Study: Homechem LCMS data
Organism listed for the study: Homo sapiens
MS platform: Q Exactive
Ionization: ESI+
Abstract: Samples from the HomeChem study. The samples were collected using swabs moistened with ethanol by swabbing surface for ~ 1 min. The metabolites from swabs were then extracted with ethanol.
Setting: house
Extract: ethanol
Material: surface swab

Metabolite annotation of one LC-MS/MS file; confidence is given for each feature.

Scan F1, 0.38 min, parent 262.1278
(216.1231 m/z, 1.000) = C10H18NO4+ loss of CH2O2
(244.1175 m/z, 0.725) = C11H18NO5+ loss of H2O
(262.1281 m/z, 0.724) = C11H20NO6+ (precursor)
(198.1123 m/z, 0.327) = C10H16NO3+ loss of CH2O2 + H2O
(84.0809 m/z, 0.233) = C5H10N+ loss of C6H10O6
(130.0862 m/z, 0.227) = C6H12NO2+ loss of C5H8O4
(118.0862 m/z, 0.213) = C5H12NO2+ loss of C6H8O4
(196.0966 m/z, 0.164) = C10H14NO3+ loss of CH6O3
(97.0283 m/z, 0.155) = C5H5O2+ loss of C6H15NO4
(127.0389 m/z, 0.154) = C6H7O3+ loss of C5H13NO3
(150.0912 m/z, 0.112) = C9H12NO+ loss of C2H8O5
(143.0576 m/z, 0.104)
(85.0285 m/z, 0.102) = C4H5O2+ loss of C7H15NO4
(161.0681 m/z, 0.096)
(102.0913 m/z, 0.090) = C5H12NO+ loss of C6H8O5
(234.1341 m/z, 0.086) = C10H20NO5+ loss of CO
(114.0910 m/z, 0.063) = C6H12NO+ loss of C5H8O5
(244.0922 m/z, 0.060)
Call: The ion is C11H20NO6+. Likely class: Carboxylic acids and derivatives.
Candidates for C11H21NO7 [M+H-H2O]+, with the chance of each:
- 0.15 N-(1-Deoxy-1-fructosyl)valine, CC(C)C(NCC1(O)OC(CO)C(O)C1O)C(=O)O
- 0.10 CC(C)C(NCC(=O)C(O)C(O)C(O)CO)C(=O)O
- 0.04 N-(1-deoxy-fructopyranos-1-yl)-valine betaine, CC(C)C(NCC1(O)OCC(O)C(O)C1O)C(=O)O
- 0.71 something else

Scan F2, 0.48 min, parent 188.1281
(142.1226 m/z, 1.000) = C8H16NO+ loss of CH2O2
(188.1280 m/z, 0.204) = C9H18NO3+ (precursor)
(86.0965 m/z, 0.167) = C5H12N+ loss of C4H6O3
(86.0601 m/z, 0.125) = C4H8NO+ loss of C5H10O2
(160.1332 m/z, 0.111) = C8H18NO2+ loss of CO
(132.0655 m/z, 0.105) = C5H10NO3+ loss of C4H8
(110.0964 m/z, 0.085) = C7H12N+ loss of C2H6O3
(128.1070 m/z, 0.063) = C7H14NO+ loss of C2H4O2
(170.0809 m/z, 0.026)
(100.0757 m/z, 0.025)
(142.0866 m/z, 0.025)
(93.0698 m/z, 0.023)
(98.0600 m/z, 0.022)
(170.1172 m/z, 0.021)
Call: The ion is C9H18NO3+. Likely class: Carboxylic acids and derivatives.
Candidates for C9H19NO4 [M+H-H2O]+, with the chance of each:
- 0.15 CC(C)CC(NC(C)C(O)O)C(=O)O
- 0.03 CCC(C)C(NC(C)C(O)O)C(=O)O
- 0.82 something else

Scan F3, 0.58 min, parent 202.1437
(156.1383 m/z, 1.000) = C9H18NO+ loss of CH2O2
(88.0758 m/z, 0.181) = C4H10NO+ loss of C6H10O2
(202.1419 m/z, 0.124) = C10H20NO3+ (precursor)
(87.0442 m/z, 0.122) = C4H7O2+ loss of C6H13NO
(88.0394 m/z, 0.098) = C3H6NO2+ loss of C7H14O
(167.0705 m/z, 0.094)
(99.0440 m/z, 0.090) = C5H7O2+ loss of C5H13NO
(86.0601 m/z, 0.077) = C4H8NO+ loss of C6H12O2
(112.0754 m/z, 0.069) = C6H10NO+ loss of C4H10O2
(184.0964 m/z, 0.047)
(138.1278 m/z, 0.040) = C9H16N+ loss of CH2O2 + H2O
(144.1022 m/z, 0.037)
(140.0707 m/z, 0.035)
(84.0446 m/z, 0.031)
(86.0964 m/z, 0.029)
(100.0755 m/z, 0.029)
(156.1022 m/z, 0.028)
(114.0913 m/z, 0.025)
Call: Ion C10H20NO3+, likely [M+H]+ of C10H19NO3; structure open. Likely class: Carboxylic acids and derivatives.

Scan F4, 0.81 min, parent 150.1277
(150.1277 m/z, 1.000) = C10H16N+ (precursor)
(91.0542 m/z, 0.982) = C7H7+ loss of C3H9N
(122.0191 m/z, 0.030)
Call: The ion is C10H16N+. Likely class: Benzene and substituted derivatives.

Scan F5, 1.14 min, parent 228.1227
(87.0441 m/z, 1.000) = C4H7O2+ loss of C7H11NO2
(166.0862 m/z, 0.988) = C9H12NO2+ loss of C2H6O2
(138.0912 m/z, 0.722) = C8H12NO+ loss of C3H6O3
(113.0596 m/z, 0.327) = C6H9O2+ loss of C5H9NO2
(210.1121 m/z, 0.271) = C11H16NO3+ loss of H2O
(228.1225 m/z, 0.133) = C11H18NO4+ (precursor)
(120.0808 m/z, 0.120) = C8H10N+ loss of C3H8O4
(131.0702 m/z, 0.114) = C6H11O3+ loss of C5H7NO
(182.0527 m/z, 0.063)
(98.0600 m/z, 0.060) = C5H8NO+ loss of C6H10O3
(110.0962 m/z, 0.054) = C7H12N+ loss of C4H6O4
(86.0602 m/z, 0.031)
(84.0445 m/z, 0.030)
(156.0736 m/z, 0.027)
(141.0501 m/z, 0.025)
(192.1022 m/z, 0.022)
(122.0967 m/z, 0.022)
(130.0863 m/z, 0.021)
Call: The ion is C11H18NO4+.

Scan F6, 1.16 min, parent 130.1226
(95.0855 m/z, 1.000) = C7H11+ loss of H2O + NH3
(130.1226 m/z, 0.983) = C7H16NO+ (precursor)
(112.1120 m/z, 0.100) = C7H14N+ loss of H2O
(84.0445 m/z, 0.100)
(97.0076 m/z, 0.089)
(113.0960 m/z, 0.077) = C7H13O+ loss of NH3
(93.0699 m/z, 0.058)
(88.9525 m/z, 0.052)
(84.0808 m/z, 0.044) = C5H10N+ loss of C2H6O
(120.0235 m/z, 0.029)
(111.9686 m/z, 0.027)
(86.0965 m/z, 0.022)
Call: The ion is C7H16NO+.

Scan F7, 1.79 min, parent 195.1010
(135.0803 m/z, 1.000) = C9H11O+ loss of C2H4O2
(195.1016 m/z, 0.260) = C11H15O3+ (precursor)
(107.0855 m/z, 0.143) = C8H11+ loss of C3H4O3
(149.0960 m/z, 0.113) = C10H13O+ loss of CH2O2
(177.0907 m/z, 0.109) = C11H13O2+ loss of H2O
(93.0699 m/z, 0.084) = C7H9+ loss of C4H6O3
(138.0661 m/z, 0.077)
(109.0647 m/z, 0.064) = C7H9O+ loss of C4H6O2
(153.0910 m/z, 0.052)
(95.0491 m/z, 0.051) = C6H7O+ loss of C5H8O2
(131.0853 m/z, 0.049) = C10H11+ loss of CH2O2 + H2O
(113.0596 m/z, 0.044)
(79.0546 m/z, 0.040) = C6H7+ loss of C5H8O3
(91.0541 m/z, 0.037) = C7H7+ loss of C4H8O3
(117.0697 m/z, 0.036) = C9H9+ loss of C2H6O3
(107.0489 m/z, 0.035) = C7H7O+ loss of C4H8O2
(121.1012 m/z, 0.031)
(105.0698 m/z, 0.030)
Call: Level 3: related to the [M+H]+ ion of Papyracillic acid A, C=C1C(C)C(C)(O)OC12OC(=O)C=C2OC, with -O2 (-31.9898 Da). Ion C11H15O3+, neutral C11H14O3. The formula is firmer than the structure.

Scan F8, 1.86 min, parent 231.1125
(158.0963 m/z, 1.000) = C11H12N+ loss of C2H3NO2
(188.0704 m/z, 0.355) = C11H10NO2+ loss of C2H5N
(146.0599 m/z, 0.244) = C9H8NO+ loss of C4H7NO
(130.0650 m/z, 0.241) = C9H8N+ indolylmethyl (quinolinium)
(214.0859 m/z, 0.236) = C13H12NO2+ loss of NH3
(168.0807 m/z, 0.220) = C12H10N+ loss of CH5NO2
(231.1129 m/z, 0.128) = C13H15N2O2+ (precursor)
(144.0806 m/z, 0.098) = C10H10N+ loss of C3H5NO2
(154.0649 m/z, 0.077) = C11H8N+ loss of C2H7NO2
(157.0885 m/z, 0.035)
(143.0727 m/z, 0.035)
(213.1097 m/z, 0.030)
(102.0548 m/z, 0.028) = C4H8NO2+ loss of C9H7N
(170.0961 m/z, 0.027) = C12H12N+ loss of CH3NO2
(118.0650 m/z, 0.024) = C8H8N+ loss of C5H7NO2
(196.0752 m/z, 0.023) = C13H10NO+ loss of H2O + NH3
Call: Putatively Tetrahydroharman-3-carboxylic acid (C13H14N2O2, [M+H]+): CC1NC(C(=O)O)Cc2c1[nH]c1ccccc21 No standard was run, so an isomer is possible. Belongs to Alkaloids and derivatives / Harmala alkaloids.

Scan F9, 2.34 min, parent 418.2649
(89.0597 m/z, 1.000) = C4H9O2+
(133.0859 m/z, 0.524) = C6H13O3+
(401.2393 m/z, 0.255) = C17H37O10+ loss of NH3
(177.1120 m/z, 0.162) = C8H17O4+
(87.0441 m/z, 0.134) = C4H7O2+
(101.0596 m/z, 0.113) = C5H9O2+
(149.0601 m/z, 0.069) = C9H9O2+
(103.0391 m/z, 0.054) = C4H7O3+
(107.0701 m/z, 0.050) = C4H11O3+
(354.8652 m/z, 0.048)
(156.0558 m/z, 0.044)
(119.0706 m/z, 0.043) = C5H11O3+
(172.0952 m/z, 0.042)
(88.0146 m/z, 0.038)
(83.9213 m/z, 0.037)
(136.0173 m/z, 0.037)
(107.1084 m/z, 0.037)
(116.9323 m/z, 0.035)
Call: Ion C17H40NO10+, likely [M+NH4]+ of C17H36O10; structure open.

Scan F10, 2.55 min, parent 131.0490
(131.0491 m/z, 1.000) = C9H7O+ (precursor)
(103.0542 m/z, 0.211) = C8H7+ loss of CO
(91.0542 m/z, 0.045)
(95.0491 m/z, 0.021)
(129.0695 m/z, 0.013)
(116.0620 m/z, 0.011)
Call: The ion is C9H7O+.

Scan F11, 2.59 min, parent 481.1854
(137.0597 m/z, 1.000) = C8H9O2+
(297.1121 m/z, 0.206) = C18H17O4+ loss of C9H12O4
(265.0860 m/z, 0.199) = C17H13O3+
(285.1122 m/z, 0.111) = C17H17O4+ loss of C10H12O4
(315.1227 m/z, 0.108) = C18H19O5+ loss of C9H10O3
(253.0863 m/z, 0.042) = C16H13O3+
(167.0700 m/z, 0.041) = C9H11O3+
(221.0600 m/z, 0.038)
(161.0598 m/z, 0.036)
(267.1019 m/z, 0.033)
(122.0362 m/z, 0.033)
(271.0971 m/z, 0.029)
(283.0972 m/z, 0.027)
(222.0684 m/z, 0.025)
(237.0910 m/z, 0.023)
(94.0414 m/z, 0.021)
(163.0752 m/z, 0.021)
Call: Best ion formula, uncertain: C27H29O8+.

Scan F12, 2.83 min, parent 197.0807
(137.0596 m/z, 1.000) = C8H9O2+ loss of C2H4O2
(109.0647 m/z, 0.517) = C7H9O+ loss of C3H4O3
(165.0545 m/z, 0.378) = C9H9O3+ loss of CH4O
(151.0753 m/z, 0.335) = C9H11O2+ loss of CH2O2
(133.0283 m/z, 0.171)
(91.0542 m/z, 0.161) = C7H7+ loss of C3H6O4
(197.0805 m/z, 0.160) = C10H13O4+ (precursor)
(81.0700 m/z, 0.093)
(179.0704 m/z, 0.076) = C10H11O3+ loss of H2O
(95.0491 m/z, 0.064) = C6H7O+ loss of C4H6O3
(79.0543 m/z, 0.062) = C6H7+ loss of C4H6O4
(111.0804 m/z, 0.053)
(179.1062 m/z, 0.049)
(151.0391 m/z, 0.049)
(107.0491 m/z, 0.047) = C7H7O+ loss of C3H6O3
(119.0491 m/z, 0.046) = C8H7O+ loss of C2H6O3
(123.0440 m/z, 0.038) = C7H7O2+ loss of C3H6O2
(137.0952 m/z, 0.036)
Call: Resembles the [M+H-H2O]+ spectrum of Vanylglycol (COc1cc(C(O)CO)ccc1O, m/z 167.0703); the precursor differs by +CH2O. That gives C10H13O4+. The scaffold is a hypothesis.

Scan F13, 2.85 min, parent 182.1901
(182.1901 m/z, 1.000) = C12H24N+ (precursor)
(100.1119 m/z, 0.142) = C6H14N+ loss of C6H10
(83.0856 m/z, 0.083) = C6H11+ loss of C6H13N
(172.0684 m/z, 0.030)
(122.0679 m/z, 0.006)
(85.0285 m/z, 0.006)
(150.0621 m/z, 0.005)
(86.0316 m/z, 0.005)
Call: The ion is C12H24N+.

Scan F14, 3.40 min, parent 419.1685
(219.1013 m/z, 1.000) = C13H15O3+
(231.1015 m/z, 0.930) = C14H15O3+ loss of C8H12O5
(401.1583 m/z, 0.802) = C22H25O7+ loss of H2O
(183.0650 m/z, 0.645) = C9H11O4+
(217.0857 m/z, 0.516) = C13H13O3+
(218.0936 m/z, 0.420) = C13H14O3+•
(187.0754 m/z, 0.355) = C12H11O2+
(167.0703 m/z, 0.338) = C9H11O3+
(159.0801 m/z, 0.298) = C11H11O+
(181.0492 m/z, 0.298) = C9H9O4+
(123.0440 m/z, 0.249) = C7H7O2+
(191.0704 m/z, 0.244) = C11H11O3+
(203.0696 m/z, 0.236) = C12H11O3+
(95.0490 m/z, 0.208) = C6H7O+
(216.0776 m/z, 0.190) = C13H12O3+•
(131.0856 m/z, 0.185) = C10H11+
(369.1326 m/z, 0.151) = C21H21O6+ loss of CH6O2
(173.0592 m/z, 0.142) = C11H9O2+
Call: Ion C22H27O8+, likely [M+H]+ of C22H26O8; structure open.
Candidates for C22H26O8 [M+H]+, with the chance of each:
- 0.30 syringaresinol, COc1cc(C2OCC3C(c4cc(OC)c(O)c(OC)c4)OCC23)cc(OC)c1O
- 0.08 COc1cc2c(c(OC)c1O)C1c3c(cc(OC)c(O)c3OC)OCC(C2)C1CO
- 0.04 COc1cc2c(c(OC)c1O)OCC1Cc3cc(OC)c(O)c(OC)c3C2C1CO
- 0.58 something else

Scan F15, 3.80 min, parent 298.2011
(298.2010 m/z, 1.000) = C16H28NO4+ (precursor)
(109.0648 m/z, 0.326) = C7H9O+ loss of C9H19NO3
(172.1329 m/z, 0.278) = C9H18NO2+ loss of C7H10O2
(140.1068 m/z, 0.244) = C8H14NO+ loss of C8H14O3
(280.1903 m/z, 0.218) = C16H26NO3+ loss of H2O
(154.1224 m/z, 0.216) = C9H16NO+ loss of C7H12O3
(98.0964 m/z, 0.131) = C6H12N+
(95.0855 m/z, 0.122) = C7H11+
(222.1488 m/z, 0.119) = C13H20NO2+ loss of C3H8O2
(99.0804 m/z, 0.115) = C6H11O+ loss of C10H17NO3
(123.0801 m/z, 0.106) = C8H11O+ loss of C8H17NO3
(127.0751 m/z, 0.102) = C7H11O2+ loss of C9H17NO2
(126.0909 m/z, 0.095) = C7H12NO+ loss of C9H16O3
(81.0699 m/z, 0.086) = C6H9+
(122.0962 m/z, 0.071) = C8H12N+ loss of C8H16O4
(252.1591 m/z, 0.064) = C14H22NO3+ loss of C2H6O
(96.0808 m/z, 0.063) = C6H10N+
(99.0439 m/z, 0.061) = C5H7O2+ loss of C11H21NO2
Call: The ion is C16H28NO4+.

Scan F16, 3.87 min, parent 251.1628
(251.1619 m/z, 1.000) = C15H23O3+ (precursor)
(175.1117 m/z, 0.149) = C12H15O+ loss of C3H8O2
(233.1531 m/z, 0.134) = C15H21O2+ loss of H2O
(99.0440 m/z, 0.122)
(93.0699 m/z, 0.109) = C7H9+ loss of C8H14O3
(123.0803 m/z, 0.099) = C8H11O+ loss of C7H12O2
(109.0648 m/z, 0.095) = C7H9O+ loss of C8H14O2
(135.0803 m/z, 0.084) = C9H11O+ loss of C6H12O2
(133.1011 m/z, 0.076) = C10H13+ loss of C5H10O3
(107.0854 m/z, 0.073) = C8H11+ loss of C7H12O3
(215.1432 m/z, 0.058) = C15H19O+ loss of 2 H2O
(151.1117 m/z, 0.057) = C10H15O+ loss of C5H8O2
(85.0648 m/z, 0.056) = C5H9O+ loss of C10H14O2
(147.1167 m/z, 0.054) = C11H15+ loss of C4H8O3
(95.0855 m/z, 0.053) = C7H11+ loss of C8H12O3
(105.0698 m/z, 0.052) = C8H9+ loss of C7H14O3
(191.1428 m/z, 0.051) = C13H19O+ loss of C2H4O2
(81.0700 m/z, 0.048) = C6H9+ loss of C9H14O3
Call: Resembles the [M+H-2H2O]+ spectrum of Dihydroartemisinin (CC1CCC2C(C)C(O)OC3OC4(C)CCC1C32OO4, m/z 249.1485); the precursor differs by +H2. Ion formula C15H23O3+. The scaffold is a hypothesis.

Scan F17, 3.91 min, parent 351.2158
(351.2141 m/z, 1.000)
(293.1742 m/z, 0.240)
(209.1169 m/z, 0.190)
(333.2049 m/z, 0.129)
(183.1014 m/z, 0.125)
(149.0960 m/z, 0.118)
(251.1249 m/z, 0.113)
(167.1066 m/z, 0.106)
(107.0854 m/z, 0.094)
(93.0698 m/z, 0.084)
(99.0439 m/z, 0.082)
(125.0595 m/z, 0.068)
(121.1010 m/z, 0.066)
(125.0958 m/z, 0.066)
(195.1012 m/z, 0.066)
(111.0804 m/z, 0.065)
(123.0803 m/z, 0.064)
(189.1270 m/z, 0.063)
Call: No annotation.

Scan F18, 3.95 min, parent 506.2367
(309.1482 m/z, 1.000) = C20H21O3+ loss of C6H15NO6
(133.0647 m/z, 0.125) = C9H9O+
(137.0597 m/z, 0.121) = C8H9O2+
(235.0751 m/z, 0.099) = C16H11O2+
(162.0671 m/z, 0.091)
(107.0489 m/z, 0.080) = C7H7O+
(277.1215 m/z, 0.068) = C19H17O2+
(161.0598 m/z, 0.068) = C10H9O2+
(185.0957 m/z, 0.058) = C13H13O+
(267.1019 m/z, 0.047) = C17H15O3+
(163.0754 m/z, 0.046) = C10H11O2+
(229.0858 m/z, 0.044) = C14H13O3+
(255.1008 m/z, 0.041) = C16H15O3+
(147.0802 m/z, 0.041) = C10H11O+
(249.1270 m/z, 0.037)
(107.0854 m/z, 0.032)
(125.0960 m/z, 0.028)
(147.0436 m/z, 0.028)
Call: Ion C26H36NO9+, likely [M+NH4]+ of C26H32O9; structure open.

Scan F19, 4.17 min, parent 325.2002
(133.1010 m/z, 1.000) = C10H13+ loss of C8H16O5
(325.2001 m/z, 0.919) = C18H29O5+ (precursor)
(109.1011 m/z, 0.804) = C8H13+
(151.1116 m/z, 0.558) = C10H15O+ loss of C8H14O4
(107.0854 m/z, 0.483) = C8H11+
(105.0698 m/z, 0.344) = C8H9+
(81.0700 m/z, 0.326) = C6H9+
(93.0698 m/z, 0.326) = C7H9+
(307.1896 m/z, 0.267) = C18H27O4+ loss of H2O
(91.0542 m/z, 0.241) = C7H7+
(137.0959 m/z, 0.235) = C9H13O+ loss of C9H16O4
(95.0854 m/z, 0.228) = C7H11+
(289.1797 m/z, 0.220) = C18H25O3+ loss of 2 H2O
(109.0647 m/z, 0.216) = C7H9O+
(97.0647 m/z, 0.207) = C6H9O+
(111.0803 m/z, 0.205)
(183.1013 m/z, 0.195) = C10H15O3+ loss of C8H14O2
(123.0802 m/z, 0.193) = C8H11O+
Call: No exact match. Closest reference: FA 18:2;O3 ([M+H-2H2O]+ 293.2111), shifted by +31.9898 (+O2). That gives C18H29O5+. The formula is firmer than the structure.

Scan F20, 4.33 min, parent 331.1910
(203.1064 m/z, 1.000) = C13H15O2+ loss of C7H12O2
(331.1902 m/z, 0.556) = C20H27O4+ (precursor)
(215.1066 m/z, 0.086) = C14H15O2+ loss of C6H12O2
(171.0803 m/z, 0.085) = C12H11O+ loss of C8H16O3
(145.0647 m/z, 0.074) = C10H9O+ loss of C10H18O3
(227.1429 m/z, 0.068) = C16H19O+ loss of C4H8O3
(285.1846 m/z, 0.051) = C19H25O2+ loss of CH2O2
(313.1803 m/z, 0.045) = C20H25O3+ loss of H2O
(157.1011 m/z, 0.043) = C12H13+ loss of C8H14O4
(267.1740 m/z, 0.042) = C19H23O+ loss of CH2O2 + H2O
(157.0647 m/z, 0.037)
(159.0803 m/z, 0.027)
(211.0755 m/z, 0.027)
(229.1219 m/z, 0.027)
(161.0960 m/z, 0.022)
(183.0804 m/z, 0.021)
Call: The ion is C20H27O4+. Likely class: Prenol lipids.

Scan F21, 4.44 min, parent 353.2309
(353.2299 m/z, 1.000) = C20H33O5+ (precursor)
(183.1015 m/z, 0.111)
(109.1012 m/z, 0.104) = C8H13+
(123.0802 m/z, 0.081) = C8H11O+
(81.0700 m/z, 0.077) = C6H9+
(107.0855 m/z, 0.075) = C8H11+
(95.0855 m/z, 0.071) = C7H11+
(93.0699 m/z, 0.066) = C7H9+
(121.1010 m/z, 0.065) = C9H13+
(151.1115 m/z, 0.055) = C10H15O+
(125.0961 m/z, 0.055) = C8H13O+
(109.0647 m/z, 0.048) = C7H9O+
(119.0854 m/z, 0.046) = C9H11+
(97.0650 m/z, 0.041) = C6H9O+
(111.0802 m/z, 0.041) = C7H11O+
(79.0544 m/z, 0.040) = C6H7+
(105.0698 m/z, 0.039) = C8H9+
(137.0959 m/z, 0.039) = C9H13O+
Call: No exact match. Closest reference: Sterebin A, CC(=O)C=CC1C(C)(O)C(O)C(O)C2C(C)(C)CCCC21C ([M+H]+ 311.2217), shifted by +42.0106 (+C2H2O). That gives C20H32O5 ([M+H]+). The link is tentative.

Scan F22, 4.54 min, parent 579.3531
(579.3511 m/z, 1.000) = C32H51O9+ (precursor)
(463.2676 m/z, 0.147) = C26H39O7+ loss of C6H12O2
(437.2516 m/z, 0.143) = C24H37O7+ loss of C8H14O2
(521.3093 m/z, 0.102) = C29H45O8+ loss of C3H6O
(125.0961 m/z, 0.076) = C8H13O+
(363.2140 m/z, 0.069)
(561.3420 m/z, 0.067) = C32H49O8+ loss of H2O
(107.0855 m/z, 0.058) = C8H11+
(109.0649 m/z, 0.057) = C7H9O+
(149.0960 m/z, 0.050) = C10H13O+
(145.1014 m/z, 0.046) = C11H13+
(379.2115 m/z, 0.045) = C21H31O6+
(93.0701 m/z, 0.045) = C7H9+
(419.2422 m/z, 0.043) = C24H35O6+ loss of C8H16O3
(377.2317 m/z, 0.038) = C22H33O5+
(121.1010 m/z, 0.037) = C9H13+
(421.2613 m/z, 0.037)
(99.0442 m/z, 0.035) = C5H7O2+
Call: Best ion formula, uncertain: C32H51O9+.

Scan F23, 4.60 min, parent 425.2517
(425.2527 m/z, 1.000) = C23H37O7+ (precursor)
(227.1277 m/z, 0.932) = C12H19O4+ loss of C11H18O3
(163.1116 m/z, 0.779) = C11H15O+
(135.1166 m/z, 0.516) = C10H15+
(107.0854 m/z, 0.404) = C8H11+
(145.1011 m/z, 0.342) = C11H13+
(93.0699 m/z, 0.295) = C7H9+
(95.0856 m/z, 0.293) = C7H11+
(83.0856 m/z, 0.274) = C6H11+
(81.0701 m/z, 0.256) = C6H9+
(79.0543 m/z, 0.239) = C6H7+
(125.0960 m/z, 0.226) = C8H13O+
(97.1013 m/z, 0.220) = C7H13+
(121.1011 m/z, 0.186) = C9H13+
(119.0854 m/z, 0.168) = C9H11+
(181.1221 m/z, 0.144)
(101.0597 m/z, 0.137)
(133.1011 m/z, 0.127) = C10H13+
Call: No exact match. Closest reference: FA 18:3;O2 ([M+H-H2O]+ 293.2111), shifted by +132.0423 (+C5H8O4). Ion formula C23H37O7+. The formula is firmer than the structure.

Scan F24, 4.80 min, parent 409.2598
(409.2594 m/z, 1.000) = C23H37O6+ (precursor)
(125.0962 m/z, 0.144) = C8H13O+
(107.0854 m/z, 0.118) = C8H11+
(81.0700 m/z, 0.112) = C6H9+
(95.0855 m/z, 0.087) = C7H11+
(93.0699 m/z, 0.085) = C7H9+
(105.0699 m/z, 0.080) = C8H9+
(97.1010 m/z, 0.078) = C7H13+
(99.0441 m/z, 0.077) = C5H7O2+
(133.1012 m/z, 0.074) = C10H13+
(119.0854 m/z, 0.069) = C9H11+
(145.1011 m/z, 0.065) = C11H13+
(147.1165 m/z, 0.064) = C11H15+
(123.0804 m/z, 0.064) = C8H11O+
(91.0542 m/z, 0.061) = C7H7+
(109.0646 m/z, 0.061) = C7H9O+
(109.1012 m/z, 0.059) = C8H13+
(127.1114 m/z, 0.056) = C8H15O+
Call: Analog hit: 5-[5-(acetyloxymethyl)-1,2,4a-trimethyl-7-oxo-3,4,8,8a-tetrahydro-2H-naphthalen-1-yl]-3-methylpentanoic acid | CC(=O)OCC1=CC(=O)CC2C1(C)CCC(C)C2(C)CCC(C)CC(=O)O | [M+H]+ | delta +30.0106 | +CH2O. Formula C23H36O6, [M+H]+. The formula is firmer than the structure.

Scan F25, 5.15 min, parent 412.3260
(89.0598 m/z, 1.000) = C4H9O2+
(133.0859 m/z, 0.438) = C6H13O3+
(283.1754 m/z, 0.194) = C12H27O7+ loss of C8H19N
(395.3003 m/z, 0.172) = C20H43O7+ loss of NH3
(177.1122 m/z, 0.124) = C8H17O4+
(95.0855 m/z, 0.039)
(201.1847 m/z, 0.036)
(93.0698 m/z, 0.030)
(87.0441 m/z, 0.030)
(195.1223 m/z, 0.029)
(81.0700 m/z, 0.027)
(107.0856 m/z, 0.027)
(99.0440 m/z, 0.027)
(125.0963 m/z, 0.026)
(351.2162 m/z, 0.025)
(113.1324 m/z, 0.025)
(109.1013 m/z, 0.025)
(123.0803 m/z, 0.024)
Call: Ion C20H46NO7+, likely [M+NH4]+ of C20H42O7; structure open. Likely class: Organooxygen compounds.
Candidates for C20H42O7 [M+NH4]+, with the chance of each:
- 0.38 CCCCCCCCOCCOCCOCCOCCOCCOCCO
- 0.04 CCCCC(CC)COCCOCCOCCOCCOCCOCCO
- 0.58 something else

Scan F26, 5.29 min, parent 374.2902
(119.0855 m/z, 1.000) = C9H11+
(199.1325 m/z, 0.425) = C11H19O3+ loss of C9H21NO2
(254.2474 m/z, 0.201) = C16H32NO+ loss of C4H8O4
(95.0854 m/z, 0.167) = C7H11+
(109.1010 m/z, 0.166) = C8H13+
(93.0699 m/z, 0.156) = C7H9+
(125.0957 m/z, 0.149) = C8H13O+
(107.0853 m/z, 0.131) = C8H11+
(91.0540 m/z, 0.124) = C7H7+
(81.0699 m/z, 0.107) = C6H9+
(83.0857 m/z, 0.106) = C6H11+
(133.1010 m/z, 0.100) = C10H13+
(95.0491 m/z, 0.094) = C6H7O+
(141.0914 m/z, 0.090) = C8H13O2+
(111.0802 m/z, 0.089) = C7H11O+
(121.1011 m/z, 0.077) = C9H13+
(145.1009 m/z, 0.075) = C11H13+
(165.1278 m/z, 0.073) = C11H17O+
Call: Best ion formula, uncertain: C20H40NO5+.

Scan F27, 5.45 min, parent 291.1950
(291.1956 m/z, 1.000) = C18H27O3+ (precursor)
(107.0490 m/z, 0.875) = C7H7O+ loss of C11H20O2
(149.0960 m/z, 0.581) = C10H13O+ loss of C8H14O2
(151.1117 m/z, 0.260) = C10H15O+ loss of C8H12O2
(187.1116 m/z, 0.251) = C13H15O+ loss of C5H12O2
(163.1115 m/z, 0.235) = C11H15O+ loss of C7H12O2
(95.0856 m/z, 0.234) = C7H11+ loss of C11H16O3
(273.1844 m/z, 0.233) = C18H25O2+ loss of H2O
(93.0699 m/z, 0.224) = C7H9+ loss of C11H18O3
(81.0700 m/z, 0.190) = C6H9+
(107.0853 m/z, 0.185) = C8H11+ loss of C10H16O3
(175.1115 m/z, 0.163) = C12H15O+ loss of C6H12O2
(135.0802 m/z, 0.155) = C9H11O+ loss of C9H16O2
(121.0646 m/z, 0.154) = C8H9O+ loss of C10H18O2
(95.0491 m/z, 0.152) = C6H7O+ loss of C12H20O2
(119.0855 m/z, 0.150) = C9H11+ loss of C9H16O3
(161.0961 m/z, 0.143) = C11H13O+ loss of C7H14O2
(147.1168 m/z, 0.137) = C11H15+ loss of C7H12O3
Call: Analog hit: FA 18:4 | [M+H]+ | delta +13.9793 | +O -H2. Ion C18H27O3+, neutral C18H26O3. The link is tentative.

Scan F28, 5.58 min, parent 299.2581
(81.0700 m/z, 1.000) = C6H9+
(95.0855 m/z, 0.830) = C7H11+
(83.0855 m/z, 0.579) = C6H11+
(109.1011 m/z, 0.553) = C8H13+ loss of C10H22O3
(107.0855 m/z, 0.415) = C8H11+ loss of C10H24O3
(97.1012 m/z, 0.414) = C7H13+
(123.1165 m/z, 0.349) = C9H15+ loss of C9H20O3
(119.0854 m/z, 0.313) = C9H11+ loss of C9H24O3
(141.1275 m/z, 0.293) = C9H17O+ loss of C9H18O2
(105.0700 m/z, 0.275) = C8H9+ loss of C10H26O3
(93.0698 m/z, 0.252) = C7H9+
(133.1009 m/z, 0.236) = C10H13+ loss of C8H22O3
(147.1163 m/z, 0.228) = C11H15+ loss of C7H20O3
(121.1010 m/z, 0.223) = C9H13+ loss of C9H22O3
(155.1428 m/z, 0.218) = C10H19O+ loss of C8H16O2
(217.1948 m/z, 0.208)
(135.1167 m/z, 0.203) = C10H15+ loss of C8H20O3
(111.1169 m/z, 0.202) = C8H15+ loss of C10H20O3
Call: Level 3: related to FA 18:2;O, with +H2 (+2.0157 Da). Ion C18H35O3+, neutral C18H34O3. Treat the relationship as a lead only.

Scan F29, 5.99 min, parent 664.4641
(89.0597 m/z, 1.000) = C4H9O2+
(133.0858 m/z, 0.548) = C6H13O3+
(277.2162 m/z, 0.410) = C18H29O2+
(233.1900 m/z, 0.342) = C16H25O+
(121.0647 m/z, 0.293) = C8H9O+
(184.0732 m/z, 0.260) = C9H12O4+•
(87.0441 m/z, 0.207) = C4H7O2+
(147.0803 m/z, 0.174) = C10H11O+
(177.1120 m/z, 0.151) = C8H17O4+
(165.0909 m/z, 0.139) = C10H13O2+
(647.4373 m/z, 0.116) = C34H63O11+ loss of NH3
(664.4686 m/z, 0.099) = C34H66NO11+ (precursor)
(149.0961 m/z, 0.078) = C10H13O+
(321.2414 m/z, 0.076) = C20H33O3+
(131.0699 m/z, 0.065) = C6H11O3+
(163.1122 m/z, 0.055) = C11H15O+
(93.0698 m/z, 0.053) = C7H9+
(135.0801 m/z, 0.049) = C9H11O+
Call: Ion C34H66NO11+, likely [M+NH4]+ of C34H62O11; structure open.
Candidates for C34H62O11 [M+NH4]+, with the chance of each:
- 0.48 Oxtoxynol-10, CC(C)(C)CC(C)(C)c1ccc(OCCOCCOCCOCCOCCOCCOCCOCCOCCOCCO)cc1
- 0.10 CCCCCCCCc1ccc(OCCOCCOCCOCCOCCOCCOCCOCCOCCOCCO)cc1
- 0.42 something else
